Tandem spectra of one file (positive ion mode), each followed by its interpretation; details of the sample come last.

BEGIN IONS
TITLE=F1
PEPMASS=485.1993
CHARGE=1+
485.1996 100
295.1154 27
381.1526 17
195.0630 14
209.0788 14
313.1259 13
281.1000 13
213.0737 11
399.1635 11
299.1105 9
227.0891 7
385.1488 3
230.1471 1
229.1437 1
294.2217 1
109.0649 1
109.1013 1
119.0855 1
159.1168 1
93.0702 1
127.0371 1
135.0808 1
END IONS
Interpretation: C21H34NaO11+; most likely C21H34O11 as [M+Na]+. No structure assigned. Class: Carboxylic acids and derivatives. RT 478 s.
Possible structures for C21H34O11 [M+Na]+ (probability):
  COC(=O)CC(C)OC(=O)CC(C)OC(=O)CC(C)OC(=O)CC(C)OC(=O)CC(C)O (in silico) 20%
  not listed 80%
Fragment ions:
  485.1996 C21H34NaO11+ (precursor)
  399.1635 C17H28NaO9+ loss of C4H6O2
  385.1488 C18H25O9+
  381.1526 C17H26NaO8+
  313.1259 C13H22NaO7+
  299.1105 C12H20NaO7+
  295.1154 C13H20NaO6+
  281.1000 C12H18NaO6+
  229.1437 C12H21O4+
  227.0891 C9H16NaO5+
  213.0737 C8H14NaO5+
  209.0788 C9H14NaO4+
  195.0630 C8H12NaO4+
  109.1013 C8H13+
  109.0649 C7H9O+

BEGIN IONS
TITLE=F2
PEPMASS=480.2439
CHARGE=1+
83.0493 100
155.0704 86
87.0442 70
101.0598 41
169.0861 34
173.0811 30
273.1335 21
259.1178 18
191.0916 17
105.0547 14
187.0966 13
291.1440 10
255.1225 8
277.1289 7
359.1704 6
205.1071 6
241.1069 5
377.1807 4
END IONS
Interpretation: C21H38NO11+; most likely C21H34O11 as [M+NH4]+. No structure assigned. Class: Carboxylic acids and derivatives. RT 478 s.
Fragment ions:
  359.1704 C17H27O8+
  291.1440 C13H23O7+
  277.1289 C12H21O7+
  273.1335 C13H21O6+
  259.1178 C12H19O6+
  255.1225 C13H19O5+
  241.1069 C12H17O5+
  205.1071 C9H17O5+
  191.0916 C8H15O5+
  187.0966 C9H15O4+
  173.0811 C8H13O4+
  169.0861 C9H13O3+
  155.0704 C8H11O3+
  105.0547 C4H9O3+
  101.0598 C5H9O2+
  87.0442 C4H7O2+
  83.0493 C5H7O+

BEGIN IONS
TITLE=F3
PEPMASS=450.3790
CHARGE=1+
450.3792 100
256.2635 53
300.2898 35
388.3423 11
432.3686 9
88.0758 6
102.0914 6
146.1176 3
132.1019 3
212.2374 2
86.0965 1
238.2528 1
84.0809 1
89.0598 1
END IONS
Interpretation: C24H52NO6+; most likely C24H51NO6 as [M+H]+. No structure assigned. RT 526 s.
Possible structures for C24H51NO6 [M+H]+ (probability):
  CCCCCCCCCCCCN(CCOCCOCCO)CCOCCOCCO 16%
  CCCCCCCCCCCCN(CCOCCO)CCOCCOCCOCCO (in silico) 15%
  not listed 69%
Fragment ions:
  450.3792 C24H52NO6+ (precursor)
  432.3686 C24H50NO5+ loss of H2O
  388.3423 C22H46NO4+ loss of C2H6O2
  300.2898 C18H38NO2+
  256.2635 C16H34NO+
  146.1176 C7H16NO2+
  132.1019 C6H14NO2+
  102.0914 C5H12NO+
  88.0758 C4H10NO+

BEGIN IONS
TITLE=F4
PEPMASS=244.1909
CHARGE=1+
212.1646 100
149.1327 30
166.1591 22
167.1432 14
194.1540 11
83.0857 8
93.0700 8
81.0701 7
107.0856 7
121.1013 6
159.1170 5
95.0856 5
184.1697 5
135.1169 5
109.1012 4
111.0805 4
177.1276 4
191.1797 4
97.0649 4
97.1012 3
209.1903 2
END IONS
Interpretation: C13H26NO3+; most likely C13H25NO3 as [M+H]+. No structure assigned. Class: Fatty Acyls. RT 503 s.
Fragment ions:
  212.1646 C12H22NO2+ loss of CH4O
  194.1540 C12H20NO+ loss of CH6O2
  184.1697 C11H22NO+ loss of C2H4O2
  167.1432 C11H19O+ loss of C2H7NO2
  166.1591 C11H20N+ loss of C2H6O3
  159.1170 C12H15+ loss of CH11NO3
  149.1327 C11H17+ loss of C2H9NO3
  135.1169 C10H15+
  121.1013 C9H13+
  111.0805 C7H11O+
  109.1012 C8H13+
  107.0856 C8H11+
  95.0856 C7H11+
  93.0700 C7H9+
  83.0857 C6H11+
  81.0701 C6H9+

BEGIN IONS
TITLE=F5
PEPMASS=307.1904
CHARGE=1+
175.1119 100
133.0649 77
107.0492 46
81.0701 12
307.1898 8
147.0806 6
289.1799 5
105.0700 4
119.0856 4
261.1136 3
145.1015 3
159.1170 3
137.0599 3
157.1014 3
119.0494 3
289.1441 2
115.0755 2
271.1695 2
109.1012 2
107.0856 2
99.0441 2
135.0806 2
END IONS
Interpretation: Composition C18H27O4+; not identified further. RT 479 s.
Fragment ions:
  307.1898 C18H27O4+ (precursor)
  289.1799 C18H25O3+ loss of H2O
  175.1119 C12H15O+
  147.0806 C10H11O+
  133.0649 C9H9O+
  107.0492 C7H7O+
  81.0701 C6H9+

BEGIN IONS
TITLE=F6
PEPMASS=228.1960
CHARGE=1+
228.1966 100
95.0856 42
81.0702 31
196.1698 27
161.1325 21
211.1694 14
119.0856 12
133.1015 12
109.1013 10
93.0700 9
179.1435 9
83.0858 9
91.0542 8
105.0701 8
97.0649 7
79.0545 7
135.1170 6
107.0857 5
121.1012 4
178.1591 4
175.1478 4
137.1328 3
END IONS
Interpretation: C13H26NO2+; most likely C13H25NO2 as [M+H]+. No structure assigned. RT 520 s.
Fragment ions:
  228.1966 C13H26NO2+ (precursor)
  211.1694 C13H23O2+ loss of NH3
  196.1698 C12H22NO+ loss of CH4O
  179.1435 C12H19O+ loss of CH7NO
  178.1591 C12H20N+ loss of CH6O2
  175.1478 C13H19+ loss of 2 H2O + NH3
  161.1325 C12H17+ loss of CH9NO2
  137.1328 C10H17+ loss of C3H9NO2
  135.1170 C10H15+ loss of C3H11NO2
  133.1015 C10H13+ loss of C3H13NO2
  121.1012 C9H13+
  119.0856 C9H11+
  109.1013 C8H13+
  107.0857 C8H11+
  105.0701 C8H9+
  97.0649 C6H9O+
  95.0856 C7H11+
  93.0700 C7H9+
  91.0542 C7H7+
  83.0858 C6H11+
  81.0702 C6H9+
  79.0545 C6H7+

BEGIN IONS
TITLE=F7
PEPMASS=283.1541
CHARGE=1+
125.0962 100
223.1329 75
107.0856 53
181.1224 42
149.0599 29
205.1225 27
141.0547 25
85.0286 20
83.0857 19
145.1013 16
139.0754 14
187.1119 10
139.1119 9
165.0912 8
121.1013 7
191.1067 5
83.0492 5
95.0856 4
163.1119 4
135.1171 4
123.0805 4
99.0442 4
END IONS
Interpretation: Composition C15H23O5+; not identified further. RT 485 s.
Fragment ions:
  223.1329 C13H19O3+ loss of C2H4O2
  205.1225 C13H17O2+ loss of C2H6O3
  191.1067 C12H15O2+ loss of C3H8O3
  187.1119 C13H15O+ loss of C2H8O4
  181.1224 C11H17O2+
  165.0912 C10H13O2+
  163.1119 C11H15O+
  149.0599 C9H9O2+
  145.1013 C11H13+
  141.0547 C7H9O3+
  139.1119 C9H15O+
  139.0754 C8H11O2+
  125.0962 C8H13O+
  121.1013 C9H13+
  107.0856 C8H11+
  95.0856 C7H11+
  85.0286 C4H5O2+
  83.0857 C6H11+
  83.0492 C5H7O+

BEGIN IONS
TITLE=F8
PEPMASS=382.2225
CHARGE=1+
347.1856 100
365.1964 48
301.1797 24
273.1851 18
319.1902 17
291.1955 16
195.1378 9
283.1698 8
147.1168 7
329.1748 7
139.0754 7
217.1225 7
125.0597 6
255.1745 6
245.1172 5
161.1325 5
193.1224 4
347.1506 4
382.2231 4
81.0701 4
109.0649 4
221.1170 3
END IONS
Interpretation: C20H32NO6+; most likely C20H28O6 as [M+NH4]+. No structure assigned. RT 491 s.
Fragment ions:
  382.2231 C20H32NO6+ (precursor)
  365.1964 C20H29O6+ loss of NH3
  347.1856 C20H27O5+ loss of H2O + NH3
  329.1748 C20H25O4+ loss of 2 H2O + NH3
  319.1902 C19H27O4+ loss of CH5NO2
  301.1797 C19H25O3+ loss of CH7NO3
  291.1955 C18H27O3+ loss of C2H5NO3
  283.1698 C19H23O2+ loss of CH9NO4
  273.1851 C18H25O2+
  255.1745 C18H23O+
  217.1225 C14H17O2+
  195.1378 C12H19O2+
  193.1224 C12H17O2+
  161.1325 C12H17+
  147.1168 C11H15+
  139.0754 C8H11O2+
  125.0597 C7H9O2+

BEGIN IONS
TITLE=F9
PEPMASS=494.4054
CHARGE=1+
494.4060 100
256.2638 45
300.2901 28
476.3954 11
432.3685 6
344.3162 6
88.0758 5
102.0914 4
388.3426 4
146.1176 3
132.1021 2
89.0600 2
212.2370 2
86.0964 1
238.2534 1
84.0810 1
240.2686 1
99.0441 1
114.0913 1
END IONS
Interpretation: C26H56NO7+; most likely C26H55NO7 as [M+H]+. No structure assigned. RT 531 s.
Possible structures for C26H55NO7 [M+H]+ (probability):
  CCCCCCCCCCCCN(CCOCCO)CCOCCOCCOCCOCCO (in silico) 9%
  CCCCCCCCCCCCN(CCOCCOCCO)CCOCCOCCOCCO (in silico) 5%
  CCCCCCCCCCCCN(CCO)CCOCCOCCOCCOCCOCCO (in silico) 3%
  not listed 83%
Fragment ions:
  494.4060 C26H56NO7+ (precursor)
  476.3954 C26H54NO6+ loss of H2O
  432.3685 C24H50NO5+ loss of C2H6O2
  388.3426 C22H46NO4+
  344.3162 C20H42NO3+
  300.2901 C18H38NO2+
  256.2638 C16H34NO+
  212.2370 C14H30N+
  146.1176 C7H16NO2+
  132.1021 C6H14NO2+
  102.0914 C5H12NO+
  88.0758 C4H10NO+

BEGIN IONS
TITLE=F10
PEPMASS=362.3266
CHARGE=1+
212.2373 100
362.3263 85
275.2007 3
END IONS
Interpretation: Composition C20H44NO4+; not identified further. Class: Organonitrogen compounds. Possibly formed in the source. RT 531 s.
Fragment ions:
  362.3263 C20H44NO4+ (precursor)
  212.2373 C14H30N+

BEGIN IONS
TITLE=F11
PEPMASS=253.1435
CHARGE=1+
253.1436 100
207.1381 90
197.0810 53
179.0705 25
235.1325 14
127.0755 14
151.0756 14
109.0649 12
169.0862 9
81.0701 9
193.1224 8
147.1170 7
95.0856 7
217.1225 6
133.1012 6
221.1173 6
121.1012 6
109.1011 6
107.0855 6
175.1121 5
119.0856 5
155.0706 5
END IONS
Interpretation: C14H21O4+; most likely C14H20O4 as [M+H]+. No structure assigned. RT 499 s.
Fragment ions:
  253.1436 C14H21O4+ (precursor)
  235.1325 C14H19O3+ loss of H2O
  221.1173 C13H17O3+ loss of CH4O
  217.1225 C14H17O2+ loss of 2 H2O
  207.1381 C13H19O2+ loss of CH2O2
  197.0810 C10H13O4+ loss of C4H8
  193.1224 C12H17O2+ loss of C2H4O2
  179.0705 C10H11O3+ loss of C4H10O
  175.1121 C12H15O+ loss of C2H6O3
  169.0862 C9H13O3+ loss of C5H8O
  155.0706 C8H11O3+ loss of C6H10O
  151.0756 C9H11O2+
  147.1170 C11H15+
  133.1012 C10H13+
  127.0755 C7H11O2+
  121.1012 C9H13+
  119.0856 C9H11+
  109.1011 C8H13+
  109.0649 C7H9O+
  107.0855 C8H11+
  95.0856 C7H11+
  81.0701 C6H9+

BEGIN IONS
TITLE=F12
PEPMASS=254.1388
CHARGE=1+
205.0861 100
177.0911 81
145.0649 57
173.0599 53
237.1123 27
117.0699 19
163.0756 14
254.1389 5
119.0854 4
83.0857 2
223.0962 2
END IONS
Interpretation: Composition C13H20NO4+; not identified further. RT 514 s.
Fragment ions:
  254.1389 C13H20NO4+ (precursor)
  237.1123 C13H17O4+ loss of NH3
  205.0861 C12H13O3+ loss of CH7NO
  177.0911 C11H13O2+ loss of C2H7NO2
  173.0599 C11H9O2+ loss of C2H11NO2
  163.0756 C10H11O2+ loss of C3H9NO2
  145.0649 C10H9O+
  119.0854 C9H11+
  117.0699 C9H9+

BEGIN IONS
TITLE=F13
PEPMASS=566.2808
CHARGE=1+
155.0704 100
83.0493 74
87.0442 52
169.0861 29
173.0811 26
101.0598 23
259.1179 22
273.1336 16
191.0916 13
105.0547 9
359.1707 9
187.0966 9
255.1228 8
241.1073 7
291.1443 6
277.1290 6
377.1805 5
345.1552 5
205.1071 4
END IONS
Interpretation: C25H44NO13+; most likely C25H40O13 as [M+NH4]+. No structure assigned. Class: Carboxylic acids and derivatives. RT 525 s.
Fragment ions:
  377.1805 C17H29O9+
  359.1707 C17H27O8+
  345.1552 C16H25O8+
  291.1443 C13H23O7+
  277.1290 C12H21O7+
  273.1336 C13H21O6+
  259.1179 C12H19O6+
  255.1228 C13H19O5+
  241.1073 C12H17O5+
  205.1071 C9H17O5+
  191.0916 C8H15O5+
  187.0966 C9H15O4+
  173.0811 C8H13O4+
  169.0861 C9H13O3+
  155.0704 C8H11O3+
  105.0547 C4H9O3+
  101.0598 C5H9O2+
  87.0442 C4H7O2+
  83.0493 C5H7O+

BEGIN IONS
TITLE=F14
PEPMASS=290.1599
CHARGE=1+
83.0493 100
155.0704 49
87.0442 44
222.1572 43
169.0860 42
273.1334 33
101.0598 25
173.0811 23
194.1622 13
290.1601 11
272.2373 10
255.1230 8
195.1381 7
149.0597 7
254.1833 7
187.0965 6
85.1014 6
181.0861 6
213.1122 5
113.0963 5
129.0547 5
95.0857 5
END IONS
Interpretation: C13H24NO6+; most likely C13H20O6 as [M+NH4]+. No structure assigned. RT 489 s.
Possible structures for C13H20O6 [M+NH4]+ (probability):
  CCC1CC(=O)OC(C)CC(=O)OC(C)CC(=O)O1 7%
  CC1CCC(=O)OC(C)CC(=O)OC(C)CC(=O)O1 (in silico) 6%
  not listed 87%
Fragment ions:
  290.1601 C13H24NO6+ (precursor)
  273.1334 C13H21O6+ loss of NH3
  255.1230 C13H19O5+ loss of H2O + NH3
  213.1122 C11H17O4+ loss of C2H7NO2
  195.1381 C12H19O2+ loss of CH5NO4
  187.0965 C9H15O4+
  181.0861 C10H13O3+
  173.0811 C8H13O4+
  169.0860 C9H13O3+
  155.0704 C8H11O3+
  149.0597 C9H9O2+
  129.0547 C6H9O3+
  113.0963 C7H13O+
  101.0598 C5H9O2+
  95.0857 C7H11+
  87.0442 C4H7O2+
  85.1014 C6H13+
  83.0493 C5H7O+

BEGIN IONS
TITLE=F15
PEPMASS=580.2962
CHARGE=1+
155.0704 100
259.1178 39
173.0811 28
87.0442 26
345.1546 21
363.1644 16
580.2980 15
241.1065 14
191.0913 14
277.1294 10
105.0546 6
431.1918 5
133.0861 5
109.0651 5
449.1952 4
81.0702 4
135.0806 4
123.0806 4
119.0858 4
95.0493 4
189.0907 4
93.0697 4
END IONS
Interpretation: C26H46NO13+; most likely C26H42O13 as [M+NH4]+. No structure assigned. Class: Carboxylic acids and derivatives. RT 493 s.
Possible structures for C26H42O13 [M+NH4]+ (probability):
  CCOC(=O)CC(C)OC(=O)CC(C)OC(=O)CC(C)OC(=O)CC(C)OC(=O)CC(C)OC(=O)CC(C)O (in silico) 13%
  not listed 87%
Fragment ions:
  580.2980 C26H46NO13+ (precursor)
  431.1918 C20H31O10+
  363.1644 C16H27O9+
  345.1546 C16H25O8+
  277.1294 C12H21O7+
  259.1178 C12H19O6+
  241.1065 C12H17O5+
  191.0913 C8H15O5+
  173.0811 C8H13O4+
  155.0704 C8H11O3+
  135.0806 C9H11O+
  133.0861 C6H13O3+
  109.0651 C7H9O+
  105.0546 C4H9O3+
  87.0442 C4H7O2+
  81.0702 C6H9+

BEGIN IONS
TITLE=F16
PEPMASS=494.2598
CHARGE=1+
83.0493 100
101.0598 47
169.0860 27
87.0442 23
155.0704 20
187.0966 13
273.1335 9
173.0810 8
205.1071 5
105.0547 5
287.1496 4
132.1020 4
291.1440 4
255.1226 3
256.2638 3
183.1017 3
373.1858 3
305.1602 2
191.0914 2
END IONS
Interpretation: C22H40NO11+; most likely C22H36O11 as [M+NH4]+. No structure assigned. Class: Carboxylic acids and derivatives. RT 513 s.
Fragment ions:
  287.1496 C14H23O6+
  273.1335 C13H21O6+
  205.1071 C9H17O5+
  187.0966 C9H15O4+
  173.0810 C8H13O4+
  169.0860 C9H13O3+
  155.0704 C8H11O3+
  105.0547 C4H9O3+
  101.0598 C5H9O2+
  87.0442 C4H7O2+
  83.0493 C5H7O+

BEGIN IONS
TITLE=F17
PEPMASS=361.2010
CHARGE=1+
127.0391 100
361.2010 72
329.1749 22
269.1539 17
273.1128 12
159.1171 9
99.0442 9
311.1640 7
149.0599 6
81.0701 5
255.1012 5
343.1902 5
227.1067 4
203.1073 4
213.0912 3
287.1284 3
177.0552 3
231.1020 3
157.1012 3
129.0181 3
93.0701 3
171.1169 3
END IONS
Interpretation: Composition C21H29O5+; not identified further. RT 517 s.
Fragment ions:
  361.2010 C21H29O5+ (precursor)
  343.1902 C21H27O4+ loss of H2O
  329.1749 C20H25O4+ loss of CH4O
  311.1640 C20H23O3+ loss of CH6O2
  273.1128 C16H17O4+ loss of C5H12O
  269.1539 C18H21O2+ loss of C3H8O3
  227.1067 C15H15O2+
  159.1171 C12H15+
  149.0599 C9H9O2+
  127.0391 C6H7O3+
  99.0442 C5H7O2+
  81.0701 C6H9+

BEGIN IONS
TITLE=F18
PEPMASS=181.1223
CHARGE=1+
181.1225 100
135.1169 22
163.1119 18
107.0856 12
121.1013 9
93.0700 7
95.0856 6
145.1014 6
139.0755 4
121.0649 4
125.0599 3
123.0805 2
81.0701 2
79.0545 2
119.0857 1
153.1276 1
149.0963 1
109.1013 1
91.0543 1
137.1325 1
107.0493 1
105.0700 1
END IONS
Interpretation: [M+H]+, C11H16O2, CC1(C)CCCC2(C)OC(=O)C=C12, Dihydroactinidiolide [level 2]. Class: Organoheterocyclic compounds / Benzofurans. RT 480 s.
Fragment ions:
  181.1225 C11H17O2+ (precursor)
  163.1119 C11H15O+ loss of H2O
  153.1276 C10H17O+ loss of CO
  145.1014 C11H13+ loss of 2 H2O
  139.0755 C8H11O2+ loss of C3H6
  137.1325 C10H17+ loss of CO2
  135.1169 C10H15+ loss of CH2O2
  125.0599 C7H9O2+ loss of C4H8
  123.0805 C8H11O+ loss of C3H6O
  121.1013 C9H13+ loss of C2H4O2
  121.0649 C8H9O+ loss of C3H8O
  119.0857 C9H11+ loss of C2H6O2
  109.1013 C8H13+ loss of C3H4O2
  107.0856 C8H11+ loss of C3H6O2
  107.0493 C7H7O+ loss of C4H10O
  105.0700 C8H9+ loss of C3H8O2
  95.0856 C7H11+ loss of C4H6O2
  93.0700 C7H9+ loss of C4H8O2
  91.0543 C7H7+ loss of C4H10O2
  81.0701 C6H9+
  79.0545 C6H7+

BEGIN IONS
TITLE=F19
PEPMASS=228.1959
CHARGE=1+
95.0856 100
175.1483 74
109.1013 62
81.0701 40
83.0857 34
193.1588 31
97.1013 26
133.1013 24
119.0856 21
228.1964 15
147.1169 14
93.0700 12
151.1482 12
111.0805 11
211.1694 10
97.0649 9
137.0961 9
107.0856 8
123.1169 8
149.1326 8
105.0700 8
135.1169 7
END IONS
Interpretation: Composition C13H26NO2+; not identified further. Class: Fatty Acyls. RT 497 s.
Fragment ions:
  228.1964 C13H26NO2+ (precursor)
  211.1694 C13H23O2+ loss of NH3
  193.1588 C13H21O+ loss of H2O + NH3
  175.1483 C13H19+ loss of 2 H2O + NH3
  151.1482 C11H19+ loss of C2H7NO2
  149.1326 C11H17+ loss of C2H9NO2
  147.1169 C11H15+ loss of C2H11NO2
  135.1169 C10H15+ loss of C3H11NO2
  133.1013 C10H13+ loss of C3H13NO2
  123.1169 C9H15+
  119.0856 C9H11+
  111.0805 C7H11O+
  109.1013 C8H13+
  107.0856 C8H11+
  105.0700 C8H9+
  97.1013 C7H13+
  97.0649 C6H9O+
  95.0856 C7H11+
  93.0700 C7H9+
  83.0857 C6H11+
  81.0701 C6H9+

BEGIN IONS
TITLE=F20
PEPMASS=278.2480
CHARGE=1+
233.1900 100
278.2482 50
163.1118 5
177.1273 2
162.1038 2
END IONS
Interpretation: Composition C18H32NO+; not identified further. Class: Benzene and substituted derivatives. RT 491 s.
Fragment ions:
  278.2482 C18H32NO+ (precursor)
  233.1900 C16H25O+ loss of C2H7N
  163.1118 C11H15O+

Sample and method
Source given for the study: environmental samples
Acquired on: Q Exactive
Preparation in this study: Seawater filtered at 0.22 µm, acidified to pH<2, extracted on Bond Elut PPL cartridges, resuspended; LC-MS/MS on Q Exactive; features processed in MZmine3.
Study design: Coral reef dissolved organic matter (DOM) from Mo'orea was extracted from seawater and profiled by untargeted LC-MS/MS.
Setting: coral reef, Mo'orea
Material: seawater DOM (PPL extract)
Method: Q Exactive LC-MS/MS, PPL extract
Dataset: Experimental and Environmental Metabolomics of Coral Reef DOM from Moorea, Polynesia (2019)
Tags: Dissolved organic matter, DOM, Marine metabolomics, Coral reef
